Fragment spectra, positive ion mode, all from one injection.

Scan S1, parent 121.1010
53.039/94 (C4H5+ (loss of C5H8))
55.055/73 (C4H7+ (loss of C5H6))
67.055/208 (C5H7+ (loss of C4H6))
78.997/35
79.054/616 (C6H7+ (loss of C3H6))
91.054/233 (C7H7+ (loss of C2H6))
93.070/1000 (C7H9+ (loss of C2H4))
97.008/202
99.003/36
103.054/77
105.070/30
121.101/792 (precursor)
What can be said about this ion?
The ion is C9H13+. Eluted at 4.8 min.

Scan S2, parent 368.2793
60.045/64 (C2H6NO+)
67.055/54 (C5H7+)
71.086/82 (C5H11+)
79.054/44 (C6H7+)
81.070/71 (C6H9+)
93.070/80 (C7H9+)
95.086/48 (C7H11+)
99.081/56 (C6H11O+)
107.086/68 (C8H11+)
119.086/46 (C9H11+)
121.101/49 (C9H13+)
135.117/49 (C10H15+)
138.128/44 (C9H16N+)
161.133/46 (C12H17+)
259.206/78 (C18H27O+ (loss of C3H11NO3))
276.232/153 (C18H30NO+ (loss of C3H8O3))
277.215/132
291.232/124 (C19H31O2+ (loss of C2H7NO2))
308.258/1000 (C19H34NO2+ (loss of C2H4O2))
309.266/61
350.269/52 (C21H36NO3+ (loss of H2O))
368.280/396 (precursor)
Which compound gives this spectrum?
The ion is C21H38NO4+. Eluted at 4.8 min.

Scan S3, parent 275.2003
69.900/54
91.054/73 (C7H7+ (loss of C11H20O2))
95.086/73 (C7H11+ (loss of C11H16O2))
105.070/85 (C8H9+ (loss of C10H18O2))
117.070/99 (C9H9+ (loss of C9H18O2))
119.086/126 (C9H11+ (loss of C9H16O2))
121.102/67 (C9H13+ (loss of C9H14O2))
131.086/141 (C10H11+ (loss of C8H16O2))
133.102/93 (C10H13+ (loss of C8H14O2))
147.117/270 (C11H15+ (loss of C7H12O2))
179.107/103 (C11H15O2+ (loss of C7H12))
210.951/109
257.190/112 (C18H25O+ (loss of H2O))
275.201/1000 (precursor)
Which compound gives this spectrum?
The ion is C18H27O2+. Eluted at 4.8 min.

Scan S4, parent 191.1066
79.054/82 (C6H7+ (loss of C6H8O2))
81.070/58 (C6H9+ (loss of C6H6O2))
83.086/47 (C6H11+ (loss of C6H4O2))
91.054/89 (C7H7+ (loss of C5H8O2))
93.070/151 (C7H9+ (loss of C5H6O2))
95.049/164 (C6H7O+ (loss of C6H8O))
95.086/54 (C7H11+ (loss of C5H4O2))
105.070/69 (C8H9+ (loss of C4H6O2))
107.049/74 (C7H7O+ (loss of C5H8O))
117.070/255 (C9H9+ (loss of C3H6O2))
119.085/49 (C9H11+ (loss of C3H4O2))
121.028/61 (C7H5O2+ (loss of C5H10))
121.101/147 (C9H13+ (loss of C3H2O2))
131.086/385 (C10H11+ (loss of C2H4O2))
133.065/1000 (C9H9O+ (loss of C3H6O))
135.080/49 (C9H11O+ (loss of C3H4O))
145.065/46 (C10H9O+ (loss of C2H6O))
145.101/169 (C11H13+ (loss of CH2O2))
149.096/436 (C10H13O+ (loss of C2H2O))
173.096/141 (C12H13O+ (loss of H2O))
173.133/76
191.107/778 (precursor)
What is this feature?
The ion is C12H15O2+. Eluted at 4.9 min.
Structure candidates for C12H16O3 [M+H-H2O]+, most likely first: CC(=O)CCCC=CC1CC=CC(=O)O1 (in silico) (0.04); 1-[(2R,5S)-5-(furan-3-yl)-2-methyloxolan-2-yl]propan-2-one, CC(=O)CC1(C)CCC(c2ccoc2)O1 (0.04); 2-[4-oxo-5-[(Z)-pent-2-enyl]cyclopent-2-en-1-yl]acetic acid, CCC=CCC1C(=O)C=CC1CC(=O)O (0.04); other (0.88)

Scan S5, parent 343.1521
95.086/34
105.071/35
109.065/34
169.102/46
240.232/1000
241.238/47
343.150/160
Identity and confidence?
Not annotated. Eluted at 4.9 min.

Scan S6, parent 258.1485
67.055/60 (C5H7+ (loss of C11H13NO2))
81.070/69 (C6H9+ (loss of C10H11NO2))
95.086/96 (C7H11+ (loss of C9H9NO2))
104.107/49 (C5H14NO+ (loss of C11H6O))
118.065/87 (C8H8N+ (loss of C8H12O2))
130.065/117 (C9H8N+ (loss of C7H12O2))
142.065/47 (C10H8N+ (loss of C6H12O2))
144.081/42 (C10H10N+ (loss of C6H10O2))
145.052/81
146.060/53 (C9H8NO+ (loss of C7H12O))
156.081/46 (C11H10N+ (loss of C5H10O2))
170.096/130 (C12H12N+ (loss of C4H8O2))
182.097/43 (C13H12N+ (loss of C3H8O2))
183.104/35
184.076/65 (C12H10NO+ (loss of C4H10O))
212.143/135 (C15H18N+ (loss of CH2O2))
240.138/1000 (C16H18NO+ (loss of H2O))
241.142/99
258.149/472 (precursor)
Which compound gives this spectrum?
C16H20NO2+; most likely C16H19NO2 as [M+H]+. No structure assigned. Eluted at 4.9 min.

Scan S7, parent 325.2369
55.018/341 (C3H3O+)
55.055/96 (C4H7+)
67.055/51 (C5H7+)
67.939/52
81.070/73 (C6H9+)
82.020/58
83.086/235 (C6H11+)
95.086/93 (C7H11+)
109.102/70 (C8H13+)
111.081/1000 (C7H11O+)
121.078/54
121.101/68 (C9H13+)
131.059/65
143.096/66
149.096/130 (C10H13O+ (loss of C9H20O3))
231.825/63
302.176/65
Identity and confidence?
The ion is C19H33O4+. Eluted at 5.0 min.

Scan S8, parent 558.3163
79.054/30
81.070/40 (C6H9+)
86.097/205 (C5H12N+)
104.107/1000 (C5H14NO+)
146.982/197 (C2H5NaO4P+)
375.251/123 (C21H36NaO4+ (loss of C5H14NO4P))
499.243/274 (C23H41NaO8P+ (loss of C3H9N))
500.246/37
558.316/46 (precursor)
What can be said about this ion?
C26H50NNaO8P+; most likely C26H50NO8P as [M+Na]+. No structure assigned. Likely class: Glycerophospholipids. Eluted at 5.0 min.

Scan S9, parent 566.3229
60.081/60 (C3H10N+)
86.097/209 (C5H12N+)
104.107/711 (C5H14NO+)
125.000/75
184.073/1000
566.322/31 (precursor)
Identity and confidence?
The ion is C28H50NNaO7P+. Likely class: Glycerophospholipids. Eluted at 5.0 min.

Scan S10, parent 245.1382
55.055/249 (C4H7+ (loss of C8H14O5))
57.034/126 (C3H5O+ (loss of C9H16O4))
67.055/207 (C5H7+ (loss of C7H14O5))
69.070/84 (C5H9+ (loss of C7H12O5))
79.054/98 (C6H7+ (loss of C6H14O5))
81.034/124 (C5H5O+ (loss of C7H16O4))
81.070/312 (C6H9+ (loss of C6H12O5))
83.086/224 (C6H11+ (loss of C6H10O5))
97.101/853 (C7H13+ (loss of C5H8O5))
107.085/271 (C8H11+ (loss of C4H10O5))
117.070/128 (C9H9+ (loss of C3H12O5))
125.096/1000 (C8H13O+ (loss of C4H8O4))
131.086/123 (C10H11+ (loss of C2H10O5))
153.091/77 (C9H13O2+ (loss of C3H8O3))
157.101/101
171.102/81 (C9H15O3+ (loss of C3H6O2))
171.116/113
189.113/573 (C9H17O4+ (loss of C3H4O))
199.148/90
213.113/76
227.145/93
245.136/328 (precursor)
Identity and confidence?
The ion is C12H21O5+. Eluted at 5.0 min.

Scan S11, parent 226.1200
71.049/65 (C4H7O+ (loss of C11H9N))
91.054/1000 (C7H7+ (loss of C8H9NO))
92.058/43
97.101/47
125.096/53
148.076/93 (C9H10NO+ (loss of C6H6))
181.100/100 (C14H13+ (loss of CH3NO))
192.912/53
220.907/92
226.122/104 (precursor)
What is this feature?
The ion is C15H16NO+. Eluted at 5.0 min.

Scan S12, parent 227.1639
55.055/144 (C4H7+ (loss of C9H16O3))
67.055/636 (C5H7+ (loss of C8H16O3))
69.070/212 (C5H9+ (loss of C8H14O3))
79.054/362 (C6H7+ (loss of C7H16O3))
81.070/1000 (C6H9+ (loss of C7H14O3))
83.086/266 (C6H11+ (loss of C7H12O3))
91.054/506 (C7H7+ (loss of C6H16O3))
93.070/617 (C7H9+ (loss of C6H14O3))
95.086/296 (C7H11+ (loss of C6H12O3))
97.065/172 (C6H9O+ (loss of C7H14O2))
97.101/242 (C7H13+ (loss of C6H10O3))
107.086/490 (C8H11+ (loss of C5H12O3))
117.070/175 (C9H9+ (loss of C4H14O3))
121.101/200 (C9H13+ (loss of C4H10O3))
125.096/301 (C8H13O+ (loss of C5H10O2))
131.086/188 (C10H11+ (loss of C3H12O3))
133.101/225 (C10H13+ (loss of C3H10O3))
135.117/250 (C10H15+ (loss of C3H8O3))
149.133/569 (C11H17+ (loss of C2H6O3))
159.117/304 (C12H15+ (loss of CH8O3))
177.128/169
195.138/254
Annotation?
Level 3: related to the [M+H-H2O]+ ion of Dodecanedioic acid, O=C(O)CCCCCCCCCCC(=O)O, with +CH2 (+14.0157 Da). Ion formula C13H23O3+. The formula is firmer than the structure. Eluted at 5.1 min.

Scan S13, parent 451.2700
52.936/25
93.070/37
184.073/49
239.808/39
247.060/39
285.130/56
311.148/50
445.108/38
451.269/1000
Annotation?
Unassigned. Eluted at 5.1 min.

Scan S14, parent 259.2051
67.055/144 (C5H7+ (loss of C13H20O))
81.070/193 (C6H9+ (loss of C12H18O))
95.086/183 (C7H11+ (loss of C11H16O))
105.070/310 (C8H9+ (loss of C10H18O))
117.070/203 (C9H9+ (loss of C9H18O))
119.086/193 (C9H11+ (loss of C9H16O))
129.070/191 (C10H9+ (loss of C8H18O))
131.086/190 (C10H11+ (loss of C8H16O))
143.085/221 (C11H11+ (loss of C7H16O))
145.101/471 (C11H13+ (loss of C7H14O))
147.117/250 (C11H15+ (loss of C7H12O))
157.101/197 (C12H13+ (loss of C6H14O))
159.117/164 (C12H15+ (loss of C6H12O))
161.133/303 (C12H17+ (loss of C6H10O))
171.117/224 (C13H15+ (loss of C5H12O))
173.132/242 (C13H17+ (loss of C5H10O))
175.111/134 (C12H15O+ (loss of C6H12))
175.148/173 (C13H19+ (loss of C5H8O))
185.132/207 (C14H17+ (loss of C4H10O))
199.148/139 (C15H19+ (loss of C3H8O))
241.195/456 (C18H25+ (loss of H2O))
259.206/1000 (precursor)
Annotation?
The ion is C18H27O+. Eluted at 5.1 min.

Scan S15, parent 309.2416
67.055/384 (C5H7+)
69.070/279 (C5H9+)
71.086/394 (C5H11+)
79.054/262 (C6H7+)
81.070/511 (C6H9+)
93.070/435 (C7H9+)
95.086/451 (C7H11+)
97.101/202 (C7H13+)
99.080/377 (C6H11O+)
105.070/192 (C8H9+)
107.085/399 (C8H11+)
109.101/250 (C8H13+)
121.101/258 (C9H13+ (loss of C10H20O3))
123.080/345 (C8H11O+ (loss of C11H22O2))
125.096/250 (C8H13O+ (loss of C11H20O2))
133.101/195 (C10H13+ (loss of C9H20O3))
135.117/400 (C10H15+ (loss of C9H18O3))
151.112/334 (C10H15O+ (loss of C9H18O2))
161.132/194 (C12H17+ (loss of C7H16O3))
165.127/212 (C11H17O+ (loss of C8H16O2))
277.216/1000 (C18H29O2+ (loss of CH4O))
309.242/302 (precursor)
What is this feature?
Level 3: related to FA 18:3;O, with +CH2 (+14.0157 Da). That gives C19H32O3 ([M+H]+). Most simply one more CH2 (methylated form or homolog), position undetermined. The scaffold is a hypothesis. Eluted at 5.1 min.

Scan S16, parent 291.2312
67.055/201 (C5H7+)
79.054/232 (C6H7+)
81.070/335 (C6H9+)
93.070/501 (C7H9+ (loss of C12H22O2))
95.086/260 (C7H11+ (loss of C12H20O2))
105.070/164 (C8H9+ (loss of C11H22O2))
107.086/318 (C8H11+ (loss of C11H20O2))
119.086/203 (C9H11+ (loss of C10H20O2))
121.101/419 (C9H13+ (loss of C10H18O2))
133.101/192 (C10H13+ (loss of C9H18O2))
135.117/437 (C10H15+ (loss of C9H16O2))
147.117/219 (C11H15+ (loss of C8H16O2))
149.133/331 (C11H17+ (loss of C8H14O2))
161.133/201 (C12H17+ (loss of C7H14O2))
163.148/176 (C12H19+ (loss of C7H12O2))
171.117/143
175.148/202 (C13H19+ (loss of C6H12O2))
189.127/114 (C13H17O+ (loss of C6H14O))
217.195/318 (C16H25+ (loss of C3H6O2))
241.195/201 (C18H25+ (loss of CH6O2))
259.206/323 (C18H27O+ (loss of CH4O))
291.232/1000 (precursor)
Identity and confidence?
The ion is C19H31O2+. Likely class: Fatty Acyls. Eluted at 5.1 min.

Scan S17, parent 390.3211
67.055/527 (C5H7+)
69.070/478 (C5H9+)
79.055/655 (C6H7+)
81.070/668 (C6H9+)
93.070/632 (C7H9+)
95.085/589 (C7H11+)
105.070/885 (C8H9+)
107.049/611 (C7H7O+)
107.085/661 (C8H11+)
119.085/646 (C9H11+)
129.055/1000 (C6H9O3+)
129.070/679 (C10H9+)
131.086/788 (C10H11+)
133.102/548 (C10H13+)
138.032/483
145.101/930 (C11H13+)
Annotation?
Level 4: C21H44NO5+. Eluted at 5.1 min.

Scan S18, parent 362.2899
64.025/151
67.022/169
91.054/204 (C7H7+)
109.101/254 (C8H13+)
112.918/193
148.159/188
155.107/922 (C9H15O2+)
173.117/1000 (C9H17O3+ (loss of C10H23NO2))
184.073/212
187.133/892 (C10H19O3+ (loss of C9H21NO2))
188.837/163
227.103/188
264.133/266
277.216/388 (C18H29O2+ (loss of CH11NO3))
345.204/250
What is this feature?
The ion is C19H40NO5+. Eluted at 5.1 min.

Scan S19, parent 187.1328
55.055/35
59.050/44 (C3H7O+ (loss of C7H12O2))
67.055/631 (C5H7+ (loss of C5H12O3))
71.049/31
81.070/70 (C6H9+ (loss of C4H10O3))
83.086/69 (C6H11+ (loss of C4H8O3))
85.065/34
91.054/42 (C7H7+ (loss of C3H12O3))
95.086/78 (C7H11+ (loss of C3H8O3))
109.101/1000 (C8H13+ (loss of C2H6O3))
110.105/38
111.080/30
119.086/79 (C9H11+ (loss of CH8O3))
137.096/45 (C9H13O+ (loss of CH6O2))
155.107/77 (C9H15O2+ (loss of CH4O))
173.117/190 (C9H17O3+ (loss of CH2))
Which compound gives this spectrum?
C10H19O3+; most likely C10H18O3 as [M+H]+. No structure assigned. Eluted at 5.1 min.
Structure candidates for C10H18O3 [M+H]+, most likely first: Methyl 9-oxononanoate, COC(=O)CCCCCCCC=O (0.18); other (0.82)

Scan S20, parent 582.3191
60.081/59 (C3H10N+)
86.097/264 (C5H12N+)
104.107/990 (C5H14NO+)
125.000/70 (C2H6O4P+)
184.073/1000 (C5H15NO4P+)
582.320/48 (precursor)
Identity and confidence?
Best ion formula, uncertain: C30H49NO8P+. Eluted at 5.1 min.

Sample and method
Organism: Mus musculus
MS platform: Q Exactive
Preparation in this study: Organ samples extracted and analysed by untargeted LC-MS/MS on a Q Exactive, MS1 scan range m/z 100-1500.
Material: heart
Sex: female
Study: ABX 3D Mouse Plates 22-28
Keywords: 3DMouse
